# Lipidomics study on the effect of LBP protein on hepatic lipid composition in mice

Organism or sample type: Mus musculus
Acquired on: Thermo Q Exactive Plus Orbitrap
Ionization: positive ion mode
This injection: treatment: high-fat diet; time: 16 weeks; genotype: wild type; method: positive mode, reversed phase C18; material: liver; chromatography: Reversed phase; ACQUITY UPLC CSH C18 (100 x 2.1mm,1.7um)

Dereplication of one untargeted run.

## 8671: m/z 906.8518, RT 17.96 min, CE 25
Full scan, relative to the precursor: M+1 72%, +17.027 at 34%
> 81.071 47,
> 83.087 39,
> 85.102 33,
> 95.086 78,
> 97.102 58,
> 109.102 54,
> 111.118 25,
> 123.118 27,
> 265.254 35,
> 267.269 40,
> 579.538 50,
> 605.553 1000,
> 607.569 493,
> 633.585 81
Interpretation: Level 3: TG 54:1 | C57H108O6 | [M+NH4]+. Only the total of carbons and double bonds is known.
Peak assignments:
- 633.585 C41H77O4+
- 605.553 C39H73O4+
- 579.538 C37H71O4+
- 109.102 C8H13+
- 97.102 C7H13+
- 95.086 C7H11+
- 81.071 C6H9+

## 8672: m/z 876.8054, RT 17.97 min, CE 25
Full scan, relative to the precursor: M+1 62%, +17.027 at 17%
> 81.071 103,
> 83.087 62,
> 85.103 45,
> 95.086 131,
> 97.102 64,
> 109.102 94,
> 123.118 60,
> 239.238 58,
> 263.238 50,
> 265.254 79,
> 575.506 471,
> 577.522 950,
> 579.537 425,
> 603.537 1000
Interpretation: triacylglycerol; TG 52:2; C55H102O6; [M+NH4]+.
Peak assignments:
- 603.537 C39H71O4+
- 265.254 C18H33O+
- 263.238 C18H31O+
- 239.238 C16H31O+
- 123.118 C9H15+
- 109.102 C8H13+
- 97.102 C7H13+
- 95.086 C7H11+
- 83.087 C6H11+
- 81.071 C6H9+

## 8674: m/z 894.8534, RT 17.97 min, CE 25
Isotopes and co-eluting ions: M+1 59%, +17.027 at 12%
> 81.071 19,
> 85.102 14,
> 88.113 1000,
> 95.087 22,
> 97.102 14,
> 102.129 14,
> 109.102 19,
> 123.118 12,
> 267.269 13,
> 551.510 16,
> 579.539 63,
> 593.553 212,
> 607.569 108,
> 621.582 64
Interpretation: The ion is C56H112NO6+. Class: Glycerolipids. Estimated probability 0.99.
Peak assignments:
- 593.553 C38H73O4+
- 579.539 C37H71O4+

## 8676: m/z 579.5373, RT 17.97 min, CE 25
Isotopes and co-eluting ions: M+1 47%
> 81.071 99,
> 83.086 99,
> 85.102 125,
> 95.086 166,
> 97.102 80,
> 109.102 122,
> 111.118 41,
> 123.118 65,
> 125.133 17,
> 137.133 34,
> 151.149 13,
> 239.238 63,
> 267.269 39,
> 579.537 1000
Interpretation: The ion is C37H71O4+. Class: Glycerolipids. Estimated probability 0.99.
Peak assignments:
- 579.537 precursor
- 239.238 C16H31O+
- 151.149 C11H19+
- 137.133 C10H17+
- 125.133 C9H17+
- 123.118 C9H15+
- 111.118 C8H15+
- 109.102 C8H13+
- 97.102 C7H13+
- 95.086 C7H11+
- 85.102 C6H13+
- 83.086 C6H11+
- 81.071 C6H9+

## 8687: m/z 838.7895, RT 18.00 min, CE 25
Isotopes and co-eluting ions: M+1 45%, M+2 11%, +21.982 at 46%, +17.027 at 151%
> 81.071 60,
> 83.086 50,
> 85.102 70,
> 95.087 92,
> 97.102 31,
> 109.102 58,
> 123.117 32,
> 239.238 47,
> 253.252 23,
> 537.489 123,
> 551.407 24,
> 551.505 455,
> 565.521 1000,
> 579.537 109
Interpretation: triacylglycerol; TG 49:0; C52H100O6; [M+NH4]+. Sum composition; the individual chains are not resolved.
Peak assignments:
- 109.102 C8H13+
- 95.087 C7H11+
- 85.102 C6H13+
- 83.086 C6H11+
- 81.071 C6H9+

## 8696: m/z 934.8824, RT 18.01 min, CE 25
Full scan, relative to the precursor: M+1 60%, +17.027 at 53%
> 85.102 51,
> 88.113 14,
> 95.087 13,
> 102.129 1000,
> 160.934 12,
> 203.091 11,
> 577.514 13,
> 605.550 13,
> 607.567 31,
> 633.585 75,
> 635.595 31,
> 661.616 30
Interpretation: The ion is C59H116NO6+. Class: Glycerolipids. Estimated probability 0.98.
Peak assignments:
- 633.585 C41H77O4+
- 85.102 C6H13+

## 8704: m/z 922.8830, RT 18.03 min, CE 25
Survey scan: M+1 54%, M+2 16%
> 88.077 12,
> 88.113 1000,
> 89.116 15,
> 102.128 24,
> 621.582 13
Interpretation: The ion is C58H116NO6+. Class: Glycerolipids. Estimated probability 0.97.

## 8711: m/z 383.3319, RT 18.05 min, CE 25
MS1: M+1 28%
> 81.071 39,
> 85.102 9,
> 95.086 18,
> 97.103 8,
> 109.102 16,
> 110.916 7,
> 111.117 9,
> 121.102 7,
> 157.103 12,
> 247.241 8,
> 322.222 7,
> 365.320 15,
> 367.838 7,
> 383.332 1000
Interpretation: The ion is C27H43O+. Class: Steroids and steroid derivatives. Estimated probability 1.00.
Peak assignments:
- 383.332 precursor
- 157.103 C12H13+
- 121.102 C9H13+
- 111.117 C8H15+
- 109.102 C8H13+
- 97.103 C7H13+
- 95.086 C7H11+
- 85.102 C6H13+
- 81.071 C6H9+

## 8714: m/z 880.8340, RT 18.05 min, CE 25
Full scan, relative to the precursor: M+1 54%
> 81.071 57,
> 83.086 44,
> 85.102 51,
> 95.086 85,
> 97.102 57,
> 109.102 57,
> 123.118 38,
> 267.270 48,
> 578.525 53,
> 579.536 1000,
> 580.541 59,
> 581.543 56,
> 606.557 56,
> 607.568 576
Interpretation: [M+NH4]+ of TG 52:0, C55H106O6 (rule-based lipid annotation).
Peak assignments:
- 267.270 C18H35O+
- 109.102 C8H13+
- 97.102 C7H13+
- 95.086 C7H11+
- 85.102 C6H13+
- 83.086 C6H11+
- 81.071 C6H9+

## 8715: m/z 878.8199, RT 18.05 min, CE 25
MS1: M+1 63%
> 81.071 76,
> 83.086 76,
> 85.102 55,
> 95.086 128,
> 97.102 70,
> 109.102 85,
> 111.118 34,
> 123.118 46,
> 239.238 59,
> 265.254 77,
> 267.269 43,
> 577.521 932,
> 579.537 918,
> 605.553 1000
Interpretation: triacylglycerol; TG 52:1; C55H104O6; [M+NH4]+. Sum composition; the individual chains are not resolved.
Peak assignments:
- 239.238 C16H31O+
- 123.118 C9H15+
- 109.102 C8H13+
- 97.102 C7H13+
- 95.086 C7H11+
- 85.102 C6H13+
- 83.086 C6H11+
- 81.071 C6H9+

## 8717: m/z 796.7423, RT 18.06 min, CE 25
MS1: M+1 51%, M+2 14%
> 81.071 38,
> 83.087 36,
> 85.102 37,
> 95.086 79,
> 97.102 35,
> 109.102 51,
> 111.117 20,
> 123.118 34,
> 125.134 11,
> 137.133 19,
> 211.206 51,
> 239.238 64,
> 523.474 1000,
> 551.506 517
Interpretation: Lipid: TG 46:0 (C49H94O6, [M+NH4]+).
Peak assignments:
- 109.102 C8H13+
- 95.086 C7H11+

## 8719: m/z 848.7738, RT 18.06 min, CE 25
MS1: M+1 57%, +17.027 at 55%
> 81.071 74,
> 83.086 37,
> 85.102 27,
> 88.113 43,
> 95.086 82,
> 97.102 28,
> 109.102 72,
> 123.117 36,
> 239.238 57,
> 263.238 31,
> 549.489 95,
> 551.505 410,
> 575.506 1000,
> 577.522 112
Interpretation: Lipid: TG 50:2 (C53H98O6, [M+NH4]+). Sum composition; the individual chains are not resolved.
Peak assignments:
- 239.238 C16H31O+
- 109.102 C8H13+
- 95.086 C7H11+
- 88.113 C5H14N+
- 81.071 C6H9+

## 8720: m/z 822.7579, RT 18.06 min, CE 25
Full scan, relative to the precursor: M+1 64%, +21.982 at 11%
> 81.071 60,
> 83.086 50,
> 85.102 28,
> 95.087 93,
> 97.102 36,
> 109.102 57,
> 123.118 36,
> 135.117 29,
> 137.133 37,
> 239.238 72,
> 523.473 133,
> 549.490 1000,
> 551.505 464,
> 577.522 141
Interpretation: triacylglycerol; TG 48:1; C51H96O6; [M+NH4]+. Sum composition; the individual chains are not resolved.
Peak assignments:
- 577.522 C37H69O4+
- 109.102 C8H13+
- 95.087 C7H11+
- 83.086 C6H11+
- 81.071 C6H9+

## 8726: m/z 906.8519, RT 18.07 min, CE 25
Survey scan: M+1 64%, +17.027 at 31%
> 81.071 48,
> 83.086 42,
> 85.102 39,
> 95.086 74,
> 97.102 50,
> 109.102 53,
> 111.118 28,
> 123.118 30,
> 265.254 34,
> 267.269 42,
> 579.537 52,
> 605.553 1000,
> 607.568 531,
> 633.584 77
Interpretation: Lipid: TG 54:1 (C57H108O6, [M+NH4]+).
Peak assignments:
- 109.102 C8H13+
- 97.102 C7H13+
- 95.086 C7H11+
- 83.086 C6H11+
- 81.071 C6H9+

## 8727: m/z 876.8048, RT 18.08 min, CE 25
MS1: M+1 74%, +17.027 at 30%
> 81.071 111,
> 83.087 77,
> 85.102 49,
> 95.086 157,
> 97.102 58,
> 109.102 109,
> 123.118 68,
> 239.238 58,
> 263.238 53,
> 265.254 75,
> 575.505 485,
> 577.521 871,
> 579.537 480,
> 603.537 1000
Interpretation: triacylglycerol; TG 52:2; C55H102O6; [M+NH4]+.
Peak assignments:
- 265.254 C18H33O+
- 239.238 C16H31O+
- 123.118 C9H15+
- 109.102 C8H13+
- 97.102 C7H13+
- 95.086 C7H11+
- 85.102 C6H13+
- 83.087 C6H11+
- 81.071 C6H9+

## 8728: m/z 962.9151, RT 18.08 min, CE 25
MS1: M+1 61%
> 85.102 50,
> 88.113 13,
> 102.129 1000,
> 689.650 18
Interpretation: The ion is C61H120NO6+. Class: Glycerolipids. Estimated probability 0.99.
Peak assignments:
- 85.102 C6H13+

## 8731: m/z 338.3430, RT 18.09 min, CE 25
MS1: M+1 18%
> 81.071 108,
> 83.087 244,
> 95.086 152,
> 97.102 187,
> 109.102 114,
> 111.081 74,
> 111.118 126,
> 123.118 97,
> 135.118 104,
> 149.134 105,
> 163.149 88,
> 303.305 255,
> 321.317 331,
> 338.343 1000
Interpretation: [M+H]+ of FA 22:1 amide, C22H43NO. Estimated probability 0.94.
Peak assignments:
- 338.343 precursor
- 321.317 C22H41O+ loss of NH3
- 163.149 C12H19+ loss of C10H25NO
- 149.134 C11H17+ loss of C11H27NO
- 135.118 C10H15+
- 123.118 C9H15+
- 111.118 C8H15+
- 111.081 C7H11O+
- 109.102 C8H13+
- 97.102 C7H13+
- 95.086 C7H11+
- 83.087 C6H11+
- 81.071 C6H9+

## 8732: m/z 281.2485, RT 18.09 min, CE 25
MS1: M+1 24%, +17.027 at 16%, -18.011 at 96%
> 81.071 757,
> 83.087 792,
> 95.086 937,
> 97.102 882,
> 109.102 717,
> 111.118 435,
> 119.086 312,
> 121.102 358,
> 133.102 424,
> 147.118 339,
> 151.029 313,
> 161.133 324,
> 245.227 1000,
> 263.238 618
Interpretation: The ion is C18H33O2+. Class: Fatty Acyls. Estimated probability 1.00.
Peak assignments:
- 245.227 C18H29+ loss of 2 H2O
- 147.118 C11H15+ loss of C7H18O2
- 133.102 C10H13+ loss of C8H20O2
- 121.102 C9H13+ loss of C9H20O2
- 119.086 C9H11+ loss of C9H22O2
- 111.118 C8H15+ loss of C10H18O2
- 109.102 C8H13+ loss of C10H20O2
- 97.102 C7H13+ loss of C11H20O2
- 95.086 C7H11+ loss of C11H22O2
- 83.087 C6H11+ loss of C12H22O2
- 81.071 C6H9+

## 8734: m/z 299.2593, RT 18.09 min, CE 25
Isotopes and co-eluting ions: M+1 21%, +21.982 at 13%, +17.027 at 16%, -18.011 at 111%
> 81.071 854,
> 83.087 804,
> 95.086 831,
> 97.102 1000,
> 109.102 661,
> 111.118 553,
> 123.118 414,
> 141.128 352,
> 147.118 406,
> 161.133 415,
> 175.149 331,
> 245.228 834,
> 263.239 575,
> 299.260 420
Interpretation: The ion is C18H35O3+. Estimated probability 1.00.
Peak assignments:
- 299.260 precursor
- 263.239 C18H31O+ loss of 2 H2O
- 245.228 C18H29+ loss of 3 H2O
- 161.133 C12H17+ loss of C6H18O3
- 147.118 C11H15+ loss of C7H20O3
- 141.128 C9H17O+ loss of C9H18O2
- 123.118 C9H15+ loss of C9H20O3
- 111.118 C8H15+ loss of C10H20O3
- 109.102 C8H13+ loss of C10H22O3
- 97.102 C7H13+
- 95.086 C7H11+
- 83.087 C6H11+
- 81.071 C6H9+

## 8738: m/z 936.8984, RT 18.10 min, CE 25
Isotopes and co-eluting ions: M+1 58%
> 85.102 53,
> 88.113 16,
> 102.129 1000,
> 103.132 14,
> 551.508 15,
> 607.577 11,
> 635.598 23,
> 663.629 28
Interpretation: The ion is C59H118NO6+. Class: Glycerolipids. Estimated probability 0.99.
Peak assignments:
- 85.102 C6H13+

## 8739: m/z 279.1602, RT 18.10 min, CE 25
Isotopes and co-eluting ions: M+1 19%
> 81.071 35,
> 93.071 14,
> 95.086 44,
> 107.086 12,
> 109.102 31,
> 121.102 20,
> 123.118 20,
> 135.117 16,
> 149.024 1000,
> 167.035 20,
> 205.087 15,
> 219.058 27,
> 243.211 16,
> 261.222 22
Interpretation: The ion is C16H23O4+. Class: Benzene and substituted derivatives. Estimated probability 1.00.
Peak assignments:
- 149.024 C8H5O3+ loss of C8H18O
- 95.086 C7H11+ loss of C9H12O4

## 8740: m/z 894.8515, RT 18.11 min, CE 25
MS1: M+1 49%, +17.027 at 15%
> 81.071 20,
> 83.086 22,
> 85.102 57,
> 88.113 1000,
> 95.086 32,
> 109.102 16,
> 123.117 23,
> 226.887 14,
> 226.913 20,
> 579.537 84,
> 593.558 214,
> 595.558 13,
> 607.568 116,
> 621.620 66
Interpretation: The ion is C56H112NO6+. Class: Glycerolipids. Estimated probability 0.99.
Peak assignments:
- 579.537 C37H71O4+
- 85.102 C6H13+

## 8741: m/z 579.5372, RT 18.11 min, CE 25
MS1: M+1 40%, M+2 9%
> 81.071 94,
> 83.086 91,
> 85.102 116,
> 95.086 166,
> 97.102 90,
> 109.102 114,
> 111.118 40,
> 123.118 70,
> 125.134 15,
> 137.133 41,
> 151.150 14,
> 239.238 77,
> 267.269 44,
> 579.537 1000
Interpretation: The ion is C37H71O4+. Class: Glycerolipids. Estimated probability 0.99.
Peak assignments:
- 579.537 precursor
- 239.238 C16H31O+
- 151.150 C11H19+
- 137.133 C10H17+
- 125.134 C9H17+
- 123.118 C9H15+
- 111.118 C8H15+
- 109.102 C8H13+
- 97.102 C7H13+
- 95.086 C7H11+
- 85.102 C6H13+
- 83.086 C6H11+
- 81.071 C6H9+

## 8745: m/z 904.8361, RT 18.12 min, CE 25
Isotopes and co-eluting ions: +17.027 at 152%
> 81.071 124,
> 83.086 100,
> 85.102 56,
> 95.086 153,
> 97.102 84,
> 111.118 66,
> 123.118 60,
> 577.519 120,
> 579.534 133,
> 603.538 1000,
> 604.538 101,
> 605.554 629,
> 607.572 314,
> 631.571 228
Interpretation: triacylglycerol; TG 54:2; C57H106O6; [M+NH4]+. Only the total of carbons and double bonds is known.
Peak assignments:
- 631.571 C41H75O4+
- 607.572 C39H75O4+
- 605.554 C39H73O4+
- 603.538 C39H71O4+
- 123.118 C9H15+
- 111.118 C8H15+
- 97.102 C7H13+
- 95.086 C7H11+
- 85.102 C6H13+
- 83.086 C6H11+
- 81.071 C6H9+

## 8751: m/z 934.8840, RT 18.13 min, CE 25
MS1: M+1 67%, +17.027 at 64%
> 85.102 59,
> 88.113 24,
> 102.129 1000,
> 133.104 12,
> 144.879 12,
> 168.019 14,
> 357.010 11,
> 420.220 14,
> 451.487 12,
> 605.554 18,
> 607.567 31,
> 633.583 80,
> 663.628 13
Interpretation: The ion is C59H116NO6+. Estimated probability 0.98.
Peak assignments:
- 85.102 C6H13+

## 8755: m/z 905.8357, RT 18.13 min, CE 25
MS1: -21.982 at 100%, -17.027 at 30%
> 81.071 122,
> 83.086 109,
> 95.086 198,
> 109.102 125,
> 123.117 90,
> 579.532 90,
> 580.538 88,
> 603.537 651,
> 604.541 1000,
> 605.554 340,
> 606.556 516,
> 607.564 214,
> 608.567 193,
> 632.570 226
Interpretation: Tentative composition C56H109N2O6+. Another ion of the same compound would help confirm this. Estimated probability 0.62.
Peak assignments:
- 608.567 C38H74NO4+
- 605.554 C39H73O4+
- 123.117 C9H15+
- 109.102 C8H13+
- 95.086 C7H11+
- 83.086 C6H11+
- 81.071 C6H9+

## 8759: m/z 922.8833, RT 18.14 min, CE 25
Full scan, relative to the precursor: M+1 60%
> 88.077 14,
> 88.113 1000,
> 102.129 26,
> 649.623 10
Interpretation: The ion is C58H116NO6+. Class: Glycerolipids. Estimated probability 0.97.

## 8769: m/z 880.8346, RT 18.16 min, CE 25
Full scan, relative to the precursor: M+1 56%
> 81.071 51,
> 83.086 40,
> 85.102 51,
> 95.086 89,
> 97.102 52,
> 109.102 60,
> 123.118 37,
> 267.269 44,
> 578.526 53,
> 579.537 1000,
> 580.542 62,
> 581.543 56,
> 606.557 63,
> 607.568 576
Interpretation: Lipid: TG 52:0 (C55H106O6, [M+NH4]+). Sum composition; the individual chains are not resolved.
Peak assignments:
- 109.102 C8H13+
- 97.102 C7H13+
- 95.086 C7H11+
- 85.102 C6H13+
- 81.071 C6H9+

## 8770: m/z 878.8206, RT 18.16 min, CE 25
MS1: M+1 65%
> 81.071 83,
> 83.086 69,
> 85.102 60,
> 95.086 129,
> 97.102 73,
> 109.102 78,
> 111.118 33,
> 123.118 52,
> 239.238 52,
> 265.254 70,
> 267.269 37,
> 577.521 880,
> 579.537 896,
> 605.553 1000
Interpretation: Lipid: TG 52:1 (C55H104O6, [M+NH4]+).
Peak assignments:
- 605.553 C39H73O4+
- 123.118 C9H15+
- 109.102 C8H13+
- 97.102 C7H13+
- 95.086 C7H11+
- 85.102 C6H13+
- 83.086 C6H11+
- 81.071 C6H9+

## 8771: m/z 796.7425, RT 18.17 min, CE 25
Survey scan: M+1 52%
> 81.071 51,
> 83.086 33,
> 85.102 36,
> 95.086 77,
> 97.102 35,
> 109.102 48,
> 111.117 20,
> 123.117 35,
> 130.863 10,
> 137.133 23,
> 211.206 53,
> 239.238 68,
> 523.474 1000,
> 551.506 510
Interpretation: [M+NH4]+ of TG 46:0, C49H94O6 (rule-based lipid annotation). Sum composition; the individual chains are not resolved.
Peak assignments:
- 239.238 C16H31O+
- 109.102 C8H13+
- 95.086 C7H11+
- 81.071 C6H9+

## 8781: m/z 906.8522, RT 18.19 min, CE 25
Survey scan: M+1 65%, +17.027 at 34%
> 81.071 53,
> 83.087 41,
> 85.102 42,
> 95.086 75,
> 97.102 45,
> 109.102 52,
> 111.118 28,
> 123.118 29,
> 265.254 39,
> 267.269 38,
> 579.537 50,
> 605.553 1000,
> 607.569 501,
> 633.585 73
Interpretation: Lipid: TG 54:1 (C57H108O6, [M+NH4]+). Only the total of carbons and double bonds is known.
Peak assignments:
- 633.585 C41H77O4+
- 605.553 C39H73O4+
- 579.537 C37H71O4+
- 109.102 C8H13+
- 97.102 C7H13+
- 95.086 C7H11+
- 85.102 C6H13+
- 83.087 C6H11+
- 81.071 C6H9+

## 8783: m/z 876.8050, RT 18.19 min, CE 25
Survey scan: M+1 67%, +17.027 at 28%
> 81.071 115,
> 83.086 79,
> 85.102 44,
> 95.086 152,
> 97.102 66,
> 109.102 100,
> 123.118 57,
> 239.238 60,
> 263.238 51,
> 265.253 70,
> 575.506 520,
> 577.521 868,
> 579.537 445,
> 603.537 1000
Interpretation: [M+NH4]+ of TG 52:2, C55H102O6 (rule-based lipid annotation). Sum composition; the individual chains are not resolved.
Peak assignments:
- 603.537 C39H71O4+
- 123.118 C9H15+
- 109.102 C8H13+
- 97.102 C7H13+
- 95.086 C7H11+
- 85.102 C6H13+
- 83.086 C6H11+
- 81.071 C6H9+

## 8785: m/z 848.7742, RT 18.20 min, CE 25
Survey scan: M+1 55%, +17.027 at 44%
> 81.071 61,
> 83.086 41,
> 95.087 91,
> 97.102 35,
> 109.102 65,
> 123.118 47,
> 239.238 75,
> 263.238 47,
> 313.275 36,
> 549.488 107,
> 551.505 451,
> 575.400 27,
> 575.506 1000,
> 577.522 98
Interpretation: Lipid: TG 50:2 (C53H98O6, [M+NH4]+).
Peak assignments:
- 239.238 C16H31O+
- 123.118 C9H15+
- 109.102 C8H13+
- 95.087 C7H11+
- 83.086 C6H11+
- 81.071 C6H9+
